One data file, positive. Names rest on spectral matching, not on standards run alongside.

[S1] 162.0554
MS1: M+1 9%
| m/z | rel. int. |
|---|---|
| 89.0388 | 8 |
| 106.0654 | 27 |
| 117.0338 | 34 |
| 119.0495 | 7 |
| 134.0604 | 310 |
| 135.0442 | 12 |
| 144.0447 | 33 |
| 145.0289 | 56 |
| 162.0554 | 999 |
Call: Composition C9H8NO2+; not identified further. May be an in-source fragment. (p = 0.99). Observed at 6.9 min. CE 30.
Fragment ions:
  106.0654: C7H8N+
  117.0338: C8H5O+
  134.0604: C8H8NO+
  144.0447: C9H6NO+
  145.0289: C9H5O2+
  162.0554: C9H8NO2+ (precursor)

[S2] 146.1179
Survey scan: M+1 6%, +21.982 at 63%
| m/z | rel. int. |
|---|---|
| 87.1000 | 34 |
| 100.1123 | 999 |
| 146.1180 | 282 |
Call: Composition C7H16NO2+; not identified further. (p = 1.00). Observed at 6.7 min. CE 30.
Fragment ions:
  100.1123: C6H14N+
  146.1180: C7H16NO2+ (precursor)

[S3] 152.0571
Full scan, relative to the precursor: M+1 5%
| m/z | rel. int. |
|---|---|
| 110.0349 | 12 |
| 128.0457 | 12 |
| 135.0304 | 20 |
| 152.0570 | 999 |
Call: Composition C5H6N5O+; not identified further. (p = 1.00). Observed at 6.7 min. CE 30.
Fragment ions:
  110.0349: C4H4N3O+
  135.0304: C5H3N4O+
  152.0570: C5H6N5O+ (precursor)

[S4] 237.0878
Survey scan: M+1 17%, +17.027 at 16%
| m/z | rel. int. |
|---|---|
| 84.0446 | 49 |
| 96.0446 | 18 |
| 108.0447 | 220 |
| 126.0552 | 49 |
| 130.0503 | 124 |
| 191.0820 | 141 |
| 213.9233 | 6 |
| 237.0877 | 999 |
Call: Ion C11H13N2O4+, likely [M+H]+ of C11H12N2O4; structure open. (p = 0.77). Observed at 6.7 min. CE 30.
Fragment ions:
  84.0446: C4H6NO+
  96.0446: C5H6NO+
  108.0447: C6H6NO+
  126.0552: C6H8NO2+
  130.0503: C5H8NO3+
  191.0820: C10H11N2O2+
  237.0877: C11H13N2O4+ (precursor)

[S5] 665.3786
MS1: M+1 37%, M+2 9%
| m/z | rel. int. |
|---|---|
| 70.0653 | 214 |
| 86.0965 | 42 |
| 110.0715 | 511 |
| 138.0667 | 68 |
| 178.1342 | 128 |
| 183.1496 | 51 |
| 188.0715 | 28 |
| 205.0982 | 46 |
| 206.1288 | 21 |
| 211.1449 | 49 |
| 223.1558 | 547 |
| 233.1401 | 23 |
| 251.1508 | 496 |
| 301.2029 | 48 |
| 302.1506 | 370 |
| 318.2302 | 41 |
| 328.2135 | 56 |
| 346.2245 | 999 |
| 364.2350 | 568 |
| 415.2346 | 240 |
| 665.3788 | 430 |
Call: Ion C34H49N8O6+, likely [M+H]+ of C34H48N8O6; structure open. (p = 0.99). Observed at 6.7 min. CE 30.
Fragment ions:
  70.0653: C4H8N+
  86.0965: C5H12N+
  110.0715: C5H8N3+
  138.0667: C6H8N3O+
  178.1342: C10H16N3+
  183.1496: C10H19N2O+
  205.0982: C11H13N2O2+
  211.1449: C11H19N2O2+
  223.1558: C11H19N4O+
  251.1508: C12H19N4O2+
  301.2029: C17H25N4O+
  302.1506: C16H20N3O3+
  318.2302: C17H28N5O+
  346.2245: C18H28N5O2+
  364.2350: C18H30N5O3+
  415.2346: C22H31N4O4+
  665.3788: C34H49N8O6+ (precursor)

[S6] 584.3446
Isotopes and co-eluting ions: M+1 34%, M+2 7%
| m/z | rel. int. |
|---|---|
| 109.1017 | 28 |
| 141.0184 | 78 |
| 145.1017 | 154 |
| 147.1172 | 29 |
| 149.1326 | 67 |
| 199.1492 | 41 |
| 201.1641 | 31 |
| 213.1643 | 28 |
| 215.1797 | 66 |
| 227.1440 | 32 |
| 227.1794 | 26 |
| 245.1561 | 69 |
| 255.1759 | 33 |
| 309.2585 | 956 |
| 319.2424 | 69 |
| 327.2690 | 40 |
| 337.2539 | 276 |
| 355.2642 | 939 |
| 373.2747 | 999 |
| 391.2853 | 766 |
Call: Ion C30H50NO10+, likely [M+NH4]+ of C30H46O10; structure open. (p = 0.95). Observed at 6.6 min. CE 30.
Fragment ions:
  141.0184: C6H5O4+
  145.1017: C11H13+
  149.1326: C11H17+
  199.1492: C15H19+
  215.1797: C16H23+
  309.2585: C23H33+
  319.2424: C24H31+
  327.2690: C23H35O+
  355.2642: C24H35O2+
  373.2747: C24H37O3+
  391.2853: C24H39O4+

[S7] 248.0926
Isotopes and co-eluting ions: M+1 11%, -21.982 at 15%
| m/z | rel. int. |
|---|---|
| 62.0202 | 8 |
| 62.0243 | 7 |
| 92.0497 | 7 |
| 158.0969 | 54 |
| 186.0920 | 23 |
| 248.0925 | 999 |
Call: Formula C13H13NO4 ([M+H]+), rings plus double bonds: 8. No structure assigned. Observed at 6.6 min. CE 30.
Fragment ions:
  62.0243: CH4NO2+
  92.0497: C6H6N+
  158.0969: C11H12N+
  186.0920: C12H12NO+
  248.0925: C13H14NO4+ (precursor)

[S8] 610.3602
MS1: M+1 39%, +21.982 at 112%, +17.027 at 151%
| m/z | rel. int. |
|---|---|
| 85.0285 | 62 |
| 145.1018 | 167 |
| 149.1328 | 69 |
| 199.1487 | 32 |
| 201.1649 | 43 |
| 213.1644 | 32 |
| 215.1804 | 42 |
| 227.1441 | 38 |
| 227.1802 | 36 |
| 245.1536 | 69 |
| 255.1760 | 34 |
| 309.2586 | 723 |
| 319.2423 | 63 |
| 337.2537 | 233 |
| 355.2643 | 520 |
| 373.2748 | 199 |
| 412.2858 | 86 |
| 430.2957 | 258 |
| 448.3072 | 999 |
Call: Ion C32H52NO10+, likely [M+H]+ of C32H51NO10; structure open. (p = 0.98). Observed at 6.9 min. CE 30.
Fragment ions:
  85.0285: C4H5O2+
  145.1018: C11H13+
  149.1328: C11H17+
  201.1649: C15H21+
  215.1804: C16H23+
  245.1536: C16H21O2+
  309.2586: C23H33+
  319.2423: C24H31+
  337.2537: C24H33O+
  355.2643: C24H35O2+
  373.2748: C24H37O3+
  412.2858: C26H38NO3+
  430.2957: C26H40NO4+
  448.3072: C26H42NO5+
Ranked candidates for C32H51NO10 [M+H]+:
  17% CC(CCC(=O)NCC(=O)O)C1CCC2C3CCC4CC(OC5OC(CO)C(O)C(O)C5O)CCC4(C)C3CC(=O)C12C (in silico)
  7% CC(CCC(=O)NCC(=O)OC1OC(CO)C(O)C(O)C1O)C1CCC2C3CCC4CC(O)CCC4(C)C3CC(=O)C12C (in silico)
  76% other

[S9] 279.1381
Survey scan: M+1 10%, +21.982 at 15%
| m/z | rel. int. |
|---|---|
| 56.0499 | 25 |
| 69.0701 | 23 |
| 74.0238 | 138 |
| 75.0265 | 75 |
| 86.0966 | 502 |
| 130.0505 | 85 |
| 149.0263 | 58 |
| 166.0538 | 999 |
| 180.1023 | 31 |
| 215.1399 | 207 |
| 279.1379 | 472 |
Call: Ion C11H23N2O4S+, likely [M+H]+ of C11H22N2O4S; structure open. (p = 0.97). Observed at 6.9 min. CE 30.
Fragment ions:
  74.0238: C2H4NO2+
  75.0265: C3H7S+
  86.0966: C5H12N+
  130.0505: C5H8NO3+
  166.0538: C5H12NO3S+
  215.1399: C10H19N2O3+
  279.1379: C11H23N2O4S+ (precursor)
Ranked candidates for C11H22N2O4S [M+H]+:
  22% Ile-Met(O), CCC(C)C(N)C(=O)NC(CC[S+](C)[O-])C(=O)O
  18% CC(C)CC(N)C(=O)NC(CCS(C)=O)C(=O)O
  60% other

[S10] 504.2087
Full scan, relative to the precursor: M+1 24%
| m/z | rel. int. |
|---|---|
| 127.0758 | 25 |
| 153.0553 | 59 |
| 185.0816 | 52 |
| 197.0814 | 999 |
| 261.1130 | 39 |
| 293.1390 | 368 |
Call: Ion C22H34NO12+, likely [M+NH4]+ of C22H30O12; structure open. (p = 0.98). Observed at 6.8 min. CE 30.
Fragment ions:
  153.0553: C8H9O3+
  185.0816: C9H13O4+
  197.0814: C10H13O4+
  293.1390: C16H21O5+

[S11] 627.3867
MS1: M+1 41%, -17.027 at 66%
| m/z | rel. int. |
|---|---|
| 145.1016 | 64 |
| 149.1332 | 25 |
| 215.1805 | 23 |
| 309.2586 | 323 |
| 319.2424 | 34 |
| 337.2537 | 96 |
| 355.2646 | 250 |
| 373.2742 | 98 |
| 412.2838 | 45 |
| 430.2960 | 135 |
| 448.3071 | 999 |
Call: Ion C32H55N2O10+, likely [M+NH4]+ of C32H51NO10; structure open. (p = 0.99). Observed at 6.8 min. CE 30.
Fragment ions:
  145.1016: C11H13+
  309.2586: C23H33+
  337.2537: C24H33O+
  355.2646: C24H35O2+
  373.2742: C24H37O3+
  430.2960: C26H40NO4+
  448.3071: C26H42NO5+
Ranked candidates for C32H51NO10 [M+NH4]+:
  14% CC(CCC(=O)NCC(=O)O)C1CCC2C3CCC4CC(OC5OC(CO)C(O)C(O)C5O)CCC4(C)C3CC(=O)C12C (in silico)
  6% CC(CCC(=O)NCC(=O)OC1OC(CO)C(O)C(O)C1O)C1CCC2C3CCC4CC(O)CCC4(C)C3CC(=O)C12C (in silico)
  80% other

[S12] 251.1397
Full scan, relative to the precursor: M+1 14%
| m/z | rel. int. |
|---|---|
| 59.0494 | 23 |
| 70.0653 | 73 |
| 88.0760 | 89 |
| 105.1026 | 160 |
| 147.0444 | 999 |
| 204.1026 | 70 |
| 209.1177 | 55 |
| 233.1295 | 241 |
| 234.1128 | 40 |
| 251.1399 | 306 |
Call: Ion C13H19N2O3+, likely [M+H]+ of C13H18N2O3; structure open. (p = 0.98). Observed at 6.6 min. CE 30.
Fragment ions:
  70.0653: C4H8N+
  88.0760: C4H10NO+
  105.1026: C4H13N2O+
  147.0444: C9H7O2+
  204.1026: C12H14NO2+
  209.1177: C12H17O3+
  233.1295: C13H17N2O2+
  251.1399: C13H19N2O3+ (precursor)
Ranked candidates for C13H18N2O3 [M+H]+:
  33% 1-Coumaroyl-2-hydroxyputrescine, NCCC(O)CNC(=O)C=Cc1ccc(O)cc1
  67% other

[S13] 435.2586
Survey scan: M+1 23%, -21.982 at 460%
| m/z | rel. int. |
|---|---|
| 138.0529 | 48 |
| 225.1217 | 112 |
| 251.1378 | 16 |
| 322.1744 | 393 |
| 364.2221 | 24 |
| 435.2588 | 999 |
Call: Ion C20H36N4NaO5+, likely [M+Na]+ of C20H36N4O5; structure open. (p = 0.99). Observed at 6.7 min. CE 30.
Fragment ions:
  138.0529: C5H9NNaO2+
  225.1217: C9H18N2NaO3+
  251.1378: C11H20N2NaO3+
  322.1744: C14H25N3NaO4+
  364.2221: C17H31N3NaO4+
  435.2588: C20H36N4NaO5+ (precursor)

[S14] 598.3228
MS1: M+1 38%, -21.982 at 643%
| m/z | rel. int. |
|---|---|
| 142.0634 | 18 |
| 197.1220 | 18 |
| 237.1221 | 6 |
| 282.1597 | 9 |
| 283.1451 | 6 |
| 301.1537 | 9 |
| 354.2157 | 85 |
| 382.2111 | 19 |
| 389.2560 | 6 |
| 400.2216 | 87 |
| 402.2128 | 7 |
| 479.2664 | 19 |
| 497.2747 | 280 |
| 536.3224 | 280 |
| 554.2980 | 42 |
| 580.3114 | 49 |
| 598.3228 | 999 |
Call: Ion C29H45N5NaO7+, likely [M+Na]+ of C29H45N5O7; structure open. Likely class: Polypeptides. (p = 0.98). Observed at 6.6 min. CE 30.
Fragment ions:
  142.0634: C8H9NNa+
  354.2157: C19H29N3NaO2+
  382.2111: C20H29N3NaO3+
  400.2216: C20H31N3NaO4+
  479.2664: C27H35N4O4+
  497.2747: C25H38N4NaO5+
  536.3224: C28H43N5NaO4+
  580.3114: C29H43N5NaO6+
  598.3228: C29H45N5NaO7+ (precursor)

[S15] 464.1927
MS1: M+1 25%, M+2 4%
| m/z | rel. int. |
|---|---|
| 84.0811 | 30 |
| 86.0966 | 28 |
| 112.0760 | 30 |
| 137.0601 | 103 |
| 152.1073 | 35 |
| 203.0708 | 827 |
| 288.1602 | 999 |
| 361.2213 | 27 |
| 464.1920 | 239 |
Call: Composition C23H30NO9+; not identified further. Likely class: Organooxygen compounds. (p = 1.00). Observed at 6.7 min. CE 30.
Fragment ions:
  137.0601: C8H9O2+
  203.0708: C12H11O3+
  288.1602: C17H22NO3+
  464.1920: C23H30NO9+ (precursor)

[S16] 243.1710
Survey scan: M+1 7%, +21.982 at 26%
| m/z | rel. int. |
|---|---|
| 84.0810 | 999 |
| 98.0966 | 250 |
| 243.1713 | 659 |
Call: Ion C12H23N2O3+, likely [M+H]+ of C12H22N2O3; structure open. Likely class: Carboxylic acids and derivatives. (p = 0.97). Observed at 6.7 min. CE 30.
Fragment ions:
  84.0810: C5H10N+
  98.0966: C6H12N+
  243.1713: C12H23N2O3+ (precursor)

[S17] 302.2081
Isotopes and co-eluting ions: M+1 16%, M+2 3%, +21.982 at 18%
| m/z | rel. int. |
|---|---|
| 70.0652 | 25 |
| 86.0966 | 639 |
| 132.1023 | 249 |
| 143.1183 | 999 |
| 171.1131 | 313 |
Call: Ion C14H28N3O4+, likely [M+H]+ of C14H27N3O4; structure open. (p = 0.98). Observed at 6.8 min. CE 30.
Fragment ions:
  86.0966: C5H12N+
  132.1023: C6H14NO2+
  143.1183: C7H15N2O+
  171.1131: C8H15N2O2+
Ranked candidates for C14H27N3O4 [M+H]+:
  17% Gly-Ile-Ile, CCC(C)C(NC(=O)C(NC(=O)CN)C(C)CC)C(=O)O
  5% Gly-Leu-Ile, CCC(C)C(NC(=O)C(CC(C)C)NC(=O)CN)C(=O)O
  4% Gly-Ile-Leu, CCC(C)C(NC(=O)CN)C(=O)NC(CC(C)C)C(=O)O
  74% other

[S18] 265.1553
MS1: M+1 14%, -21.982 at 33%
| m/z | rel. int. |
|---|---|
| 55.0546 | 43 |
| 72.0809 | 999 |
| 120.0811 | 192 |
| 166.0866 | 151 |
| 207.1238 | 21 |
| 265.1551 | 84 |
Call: [M+H]+ of Valylphenylalanine (C14H20N2O3); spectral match. CC(C)C(N)C(=O)NC(Cc1ccccc1)C(=O)O. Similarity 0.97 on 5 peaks. Observed at 6.8 min. CE 30.
Fragment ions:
  55.0546: C4H7+
  72.0809: C4H10N+ valine immonium
  120.0811: C8H10N+ phenylalanine immonium
  166.0866: C9H12NO2+
  265.1551: C14H21N2O3+ (precursor)

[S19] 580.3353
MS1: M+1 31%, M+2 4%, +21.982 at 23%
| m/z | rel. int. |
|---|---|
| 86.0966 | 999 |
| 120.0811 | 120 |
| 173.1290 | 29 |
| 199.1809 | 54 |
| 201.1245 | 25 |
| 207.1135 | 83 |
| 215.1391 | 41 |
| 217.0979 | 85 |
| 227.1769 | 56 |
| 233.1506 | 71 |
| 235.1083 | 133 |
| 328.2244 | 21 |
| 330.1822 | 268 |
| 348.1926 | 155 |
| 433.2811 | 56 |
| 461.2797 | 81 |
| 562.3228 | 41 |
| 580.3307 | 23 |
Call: Ion C28H46N5O8+, likely [M+H]+ of C28H45N5O8; structure open. (p = 0.99). Observed at 6.8 min. CE 30.
Fragment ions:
  86.0966: C5H12N+
  120.0811: C8H10N+
  199.1809: C11H23N2O+
  207.1135: C11H15N2O2+
  215.1391: C10H19N2O3+
  217.0979: C12H13N2O2+
  227.1769: C12H23N2O2+
  233.1506: C10H21N2O4+
  235.1083: C12H15N2O3+
  330.1822: C18H24N3O3+
  348.1926: C18H26N3O4+
  580.3307: C28H46N5O8+ (precursor)

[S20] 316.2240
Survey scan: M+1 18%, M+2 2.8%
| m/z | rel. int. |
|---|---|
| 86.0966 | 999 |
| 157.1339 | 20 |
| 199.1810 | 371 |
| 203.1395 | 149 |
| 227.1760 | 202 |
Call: Ion C15H30N3O4+, likely [M+H]+ of C15H29N3O4; structure open. Likely class: Polypeptides. (p = 1.00). Observed at 6.7 min. CE 30.
Fragment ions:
  86.0966: C5H12N+
  199.1810: C11H23N2O+
  203.1395: C9H19N2O3+
  227.1760: C12H23N2O2+
Ranked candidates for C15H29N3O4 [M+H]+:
  9% Ile-Ile-Ala, CCC(C)C(N)C(=O)NC(C(=O)NC(C)C(=O)O)C(C)CC
  6% Leu-Leu-Ala, CC(C)CC(N)C(=O)NC(CC(C)C)C(=O)NC(C)C(=O)O
  6% Ile-Leu-Ala, CCC(C)C(N)C(=O)NC(CC(C)C)C(=O)NC(C)C(=O)O
  5% Leu-Ile-Ala, CCC(C)C(NC(=O)C(N)CC(C)C)C(=O)NC(C)C(=O)O
  74% other

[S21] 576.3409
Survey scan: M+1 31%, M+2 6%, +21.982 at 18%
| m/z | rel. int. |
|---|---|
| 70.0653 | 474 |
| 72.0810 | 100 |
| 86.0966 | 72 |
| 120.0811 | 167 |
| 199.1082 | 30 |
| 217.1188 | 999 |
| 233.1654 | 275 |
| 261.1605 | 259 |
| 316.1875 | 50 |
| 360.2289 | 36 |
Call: Ion C29H46N5O7+, likely [M+H]+ of C29H45N5O7; structure open. (p = 0.99). Observed at 6.6 min. CE 30.
Fragment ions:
  70.0653: C4H8N+
  72.0810: C4H10N+
  86.0966: C5H12N+
  120.0811: C8H10N+
  217.1188: C9H17N2O4+
  233.1654: C14H21N2O+
  261.1605: C15H21N2O2+
  316.1875: C14H26N3O5+

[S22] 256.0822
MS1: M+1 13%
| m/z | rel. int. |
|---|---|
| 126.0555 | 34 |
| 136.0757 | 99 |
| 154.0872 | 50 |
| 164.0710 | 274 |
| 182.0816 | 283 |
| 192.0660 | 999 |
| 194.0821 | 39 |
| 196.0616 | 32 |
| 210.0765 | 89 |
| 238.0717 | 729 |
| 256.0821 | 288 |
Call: Composition C11H14NO6+; not identified further. (p = 0.99). Observed at 6.9 min. CE 30.
Fragment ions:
  136.0757: C8H10NO+
  154.0872: C8H12NO2+
  164.0710: C9H10NO2+
  182.0816: C9H12NO3+
  192.0660: C10H10NO3+
  210.0765: C10H12NO4+
  238.0717: C11H12NO5+
  256.0821: C11H14NO6+ (precursor)

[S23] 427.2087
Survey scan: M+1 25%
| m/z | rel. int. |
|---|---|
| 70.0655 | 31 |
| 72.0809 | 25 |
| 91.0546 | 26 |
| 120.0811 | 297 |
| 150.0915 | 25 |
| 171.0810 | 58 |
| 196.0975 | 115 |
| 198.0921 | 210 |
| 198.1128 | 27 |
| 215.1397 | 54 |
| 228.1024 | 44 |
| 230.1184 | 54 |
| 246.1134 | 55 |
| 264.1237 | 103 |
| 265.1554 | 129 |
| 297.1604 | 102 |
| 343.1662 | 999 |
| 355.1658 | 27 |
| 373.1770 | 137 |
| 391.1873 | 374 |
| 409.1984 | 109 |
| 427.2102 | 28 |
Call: Ion C20H31N2O8+, likely [M+H]+ of C20H30N2O8; structure open. (p = 0.99). Observed at 6.6 min. CE 30.
Fragment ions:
  120.0811: C8H10N+
  171.0810: C12H11O+
  196.0975: C10H14NO3+
  198.0921: C13H12NO+
  215.1397: C10H19N2O3+
  228.1024: C14H14NO2+
  230.1184: C14H16NO2+
  246.1134: C14H16NO3+
  264.1237: C14H18NO4+
  265.1554: C14H21N2O3+
  297.1604: C18H21N2O2+
  343.1662: C19H23N2O4+
  373.1770: C20H25N2O5+
  391.1873: C20H27N2O6+
  409.1984: C20H29N2O7+
  427.2102: C20H31N2O8+ (precursor)
Ranked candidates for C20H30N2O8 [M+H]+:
  13% CC(C)C(NC(=O)C(Cc1ccccc1)NCC(=O)C(O)C(O)C(O)CO)C(=O)O (in silico)
  87% other

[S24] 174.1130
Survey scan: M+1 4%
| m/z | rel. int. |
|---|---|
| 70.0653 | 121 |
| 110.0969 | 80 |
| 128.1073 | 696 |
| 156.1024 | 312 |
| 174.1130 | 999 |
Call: Ion C8H16NO3+, likely [M+H]+ of C8H15NO3; structure open. Likely class: Carboxylic acids and derivatives. (p = 0.91). Observed at 6.8 min. CE 30.
Fragment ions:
  70.0653: C4H8N+
  110.0969: C7H12N+
  128.1073: C7H14NO+
  156.1024: C8H14NO2+
  174.1130: C8H16NO3+ (precursor)

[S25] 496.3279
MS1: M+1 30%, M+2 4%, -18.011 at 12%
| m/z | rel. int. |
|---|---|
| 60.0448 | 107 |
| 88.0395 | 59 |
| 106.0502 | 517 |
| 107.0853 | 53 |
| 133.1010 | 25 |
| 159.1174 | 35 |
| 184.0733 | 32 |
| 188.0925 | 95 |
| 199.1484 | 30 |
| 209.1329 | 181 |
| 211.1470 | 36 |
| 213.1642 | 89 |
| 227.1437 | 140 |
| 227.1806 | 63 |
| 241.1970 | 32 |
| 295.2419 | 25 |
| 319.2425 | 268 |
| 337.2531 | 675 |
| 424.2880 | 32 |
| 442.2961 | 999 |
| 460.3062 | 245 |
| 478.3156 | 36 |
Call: C27H45NO7, seen as [M+H]+. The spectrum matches Ser-CA, CC(CCC(=O)NC(CO)C(=O)O)C1CCC2C3C(O)CC4CC(O)CCC4(C)C3CC(O)C12C (MSI level 2). Observed at 6.8 min. CE 30.
Fragment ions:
  88.0395: C3H6NO2+
  106.0502: C3H8NO3+
  107.0853: C8H11+
  133.1010: C10H13+
  159.1174: C12H15+
  188.0925: C8H14NO4+
  199.1484: C15H19+
  209.1329: C16H17+
  213.1642: C16H21+
  227.1437: C16H19O+
  227.1806: C17H23+
  319.2425: C24H31+
  337.2531: C24H33O+
  442.2961: C27H40NO4+
  460.3062: C27H42NO5+

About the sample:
Species: Homo sapiens
Mass spectrometer: Thermo Q Exactive Plus Orbitrap
Material: jejunum lumen supernatant
Time: time point 11
Method: HILIC, positive mode
Sample metadata: factor: Time point 11
Study: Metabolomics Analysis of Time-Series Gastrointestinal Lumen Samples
